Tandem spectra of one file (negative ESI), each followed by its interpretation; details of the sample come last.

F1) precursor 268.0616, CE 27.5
105.019;431, 106.023;138, 125.097;227, 161.024;47 = C9H5O3-, 162.028;146, 186.114;593, 194.061;229 = C13H8NO- (C2H2O3 lost), 196.077;211 = C13H10NO- (C2O3 lost), 208.039;43, 208.096;499, 209.048;142 = C13H7NO2-•, 210.056;215 = C13H8NO2- (C2H2O2 lost), 212.072;491 = C13H10NO2- (C2O2 lost), 222.057;110 = C14H8NO2- (CH2O2 lost), 224.072;1000 = C14H10NO2- (CO2 lost), 238.052;172, 268.061;844 = C15H10NO4- precursor
Annotation: The ion is C15H10NO4-.

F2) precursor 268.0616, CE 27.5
194.061;221 = C13H8NO- (C2H2O3 lost), 196.077;226 = C13H10NO- (C2O3 lost), 208.041;47, 209.050;150, 210.057;251 = C13H8NO2- (C2H2O2 lost), 212.072;591 = C13H10NO2- (C2O2 lost), 222.057;130 = C14H8NO2- (CH2O2 lost), 224.072;979 = C14H10NO2- (CO2 lost), 228.067;48, 238.051;193 = C14H8NO3- (CH2O lost), 268.062;1000 = C15H10NO4- precursor
Annotation: The ion is C15H10NO4-.

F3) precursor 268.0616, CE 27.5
105.019;431, 106.023;138, 125.097;227, 161.024;47 = C9H5O3-, 162.028;146, 186.114;593, 194.061;229 = C13H8NO- (C2H2O3 lost), 196.077;211 = C13H10NO- (C2O3 lost), 208.039;43, 208.096;499, 209.048;142 = C13H7NO2-•, 210.056;215 = C13H8NO2- (C2H2O2 lost), 212.072;491 = C13H10NO2- (C2O2 lost), 222.057;110 = C14H8NO2- (CH2O2 lost), 224.072;1000 = C14H10NO2- (CO2 lost), 238.052;172, 268.061;844 = C15H10NO4- precursor
Annotation: The ion is C15H10NO4-.

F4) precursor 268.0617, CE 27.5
194.061;231 = C13H8NO- (C2H2O3 lost), 196.077;246 = C13H10NO- (C2O3 lost), 200.072;44, 208.040;86, 209.048;146 = C13H7NO2-•, 210.057;219 = C13H8NO2- (C2H2O2 lost), 212.072;601 = C13H10NO2- (C2O2 lost), 222.056;95 = C14H8NO2- (CH2O2 lost), 224.072;1000 = C14H10NO2- (CO2 lost), 228.067;71, 238.051;197 = C14H8NO3- (CH2O lost), 268.062;947 = C15H10NO4- precursor
Annotation: The ion is C15H10NO4-.

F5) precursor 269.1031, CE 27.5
147.045;45 = C9H7O2-, 161.061;40 = C10H9O2-, 180.079;1000 = C10H12O3-•, 192.079;899 = C11H12O3-•, 193.087;43 = C11H13O3- (C2H4O3 lost), 195.103;365 = C11H15O3- (C2H2O3 lost), 207.103;598 = C12H15O3- (CH2O3 lost), 210.090;344 = C11H14O4-•, 225.113;712 = C12H17O4- (CO2 lost), 239.092;125 = C12H15O5- (CH2O lost), 251.093;85 = C13H15O5- (H2O lost), 269.103;177 = C13H17O6- precursor
Annotation: The ion is C13H17O6-.

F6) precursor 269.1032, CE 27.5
87.009;1000 = C3H3O3-, 166.063;736 = C9H10O3-•, 181.087;638 = C10H13O3- (C3H4O3 lost), 269.103;244 = C13H17O6- precursor
Annotation: The ion is C13H17O6-.

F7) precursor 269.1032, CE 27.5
87.009;1000 = C3H3O3-, 166.063;736 = C9H10O3-•, 181.087;638 = C10H13O3- (C3H4O3 lost), 269.103;244 = C13H17O6- precursor
Annotation: The ion is C13H17O6-.

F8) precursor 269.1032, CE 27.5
87.009;1000 = C3H3O3-, 166.063;736 = C9H10O3-•, 181.087;638 = C10H13O3- (C3H4O3 lost), 269.103;244 = C13H17O6- precursor
Annotation: The ion is C13H17O6-.

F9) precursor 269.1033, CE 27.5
150.032;132 = C8H6O3-•, 165.055;135 = C9H9O3-, 181.051;268 = C9H9O4- (C4H8O2 lost), 182.058;371 = C9H10O4-•, 195.066;95 = C10H11O4- (C3H6O2 lost), 196.074;168 = C10H12O4-•, 197.082;643 = C10H13O4- (C3H4O2 lost), 207.066;128 = C11H11O4- (C2H6O2 lost), 208.074;421 = C11H12O4-•, 223.098;147 = C12H15O4- (CH2O2 lost), 236.069;142 = C12H12O5-•, 251.093;1000 = C13H15O5- (H2O lost)
Annotation: The ion is C13H17O6-.

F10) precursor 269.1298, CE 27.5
106.066;161 = C7H8N-, 120.045;79 = C7H6NO-, 136.077;657 = C8H10NO-, 214.124;50 = C14H16NO- (C2HNO lost), 223.124;72 = C15H15N2- (CH2O2 lost), 242.119;160 = C15H16NO2- (HCN lost), 251.119;278 = C16H15N2O- (H2O lost), 269.130;1000 = C16H17N2O2- precursor
Annotation: The ion is C16H17N2O2-.

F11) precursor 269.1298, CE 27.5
225.103;80 = C14H13N2O- (C2H4O lost), 239.082;50 = C14H11N2O2- (C2H6 lost), 254.106;745 = C15H14N2O2-•, 269.130;1000 = C16H17N2O2- precursor
Annotation: The ion is C16H17N2O2-.

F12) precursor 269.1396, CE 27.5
135.045;57 = C8H7O2-, 197.155;41 = C12H21O2- (C2O3 lost), 207.139;59 = C13H19O2- (CH2O3 lost), 225.150;1000 = C13H21O3- (CO2 lost), 254.107;142
Annotation: The ion is C14H21O5-.

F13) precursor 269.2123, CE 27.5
183.139;78 = C11H19O2- (C5H10O lost), 199.134;8 = C11H19O3- (C5H10 lost), 251.201;127 = C16H27O2- (H2O lost), 267.198;7, 269.212;1000 = C16H29O3- precursor
Annotation: The ion is C16H29O3-.

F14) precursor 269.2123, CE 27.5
185.118;51 = C10H17O3- (C6H12 lost), 197.155;35 = C12H21O2- (C4H8O lost), 251.202;185 = C16H27O2- (H2O lost), 267.198;8, 269.213;1000 = C16H29O3- precursor
Annotation: The ion is C16H29O3-.

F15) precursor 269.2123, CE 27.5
84.022;10, 223.207;236 = C15H27O- (CH2O2 lost), 269.212;1000 = C16H29O3- precursor
Annotation: The ion is C16H29O3-.

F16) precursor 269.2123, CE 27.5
127.113;9 = C8H15O-, 129.162;7, 155.108;114 = C9H15O2-, 171.102;37 = C9H15O3- (C7H14 lost), 251.202;157 = C16H27O2- (H2O lost), 267.198;8, 269.213;1000 = C16H29O3- precursor
Annotation: The ion is C16H29O3-. Class: Fatty Acyls.

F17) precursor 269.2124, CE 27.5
71.050;69 = C4H7O-, 83.050;16 = C5H7O-, 105.906;9, 119.960;10, 190.184;9, 197.191;201 = C13H25O- (C3H4O2 lost), 223.206;90 = C15H27O- (CH2O2 lost), 225.223;206 = C15H29O- (CO2 lost), 251.201;20 = C16H27O2- (H2O lost), 269.212;1000 = C16H29O3- precursor
Annotation: The ion is C16H29O3-. Class: Fatty Acyls.

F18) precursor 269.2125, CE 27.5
71.050;166 = C4H7O-, 83.050;21 = C5H7O-, 197.191;43 = C13H25O- (C3H4O2 lost), 223.208;60 = C15H27O- (CH2O2 lost), 225.223;448 = C15H29O- (CO2 lost), 251.202;90 = C16H27O2- (H2O lost), 269.213;1000 = C16H29O3- precursor
Annotation: The ion is C16H29O3-. Class: Fatty Acyls.

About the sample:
Organism listed for the study: Coptis chinensis
MS platform: Q Exactive
Project: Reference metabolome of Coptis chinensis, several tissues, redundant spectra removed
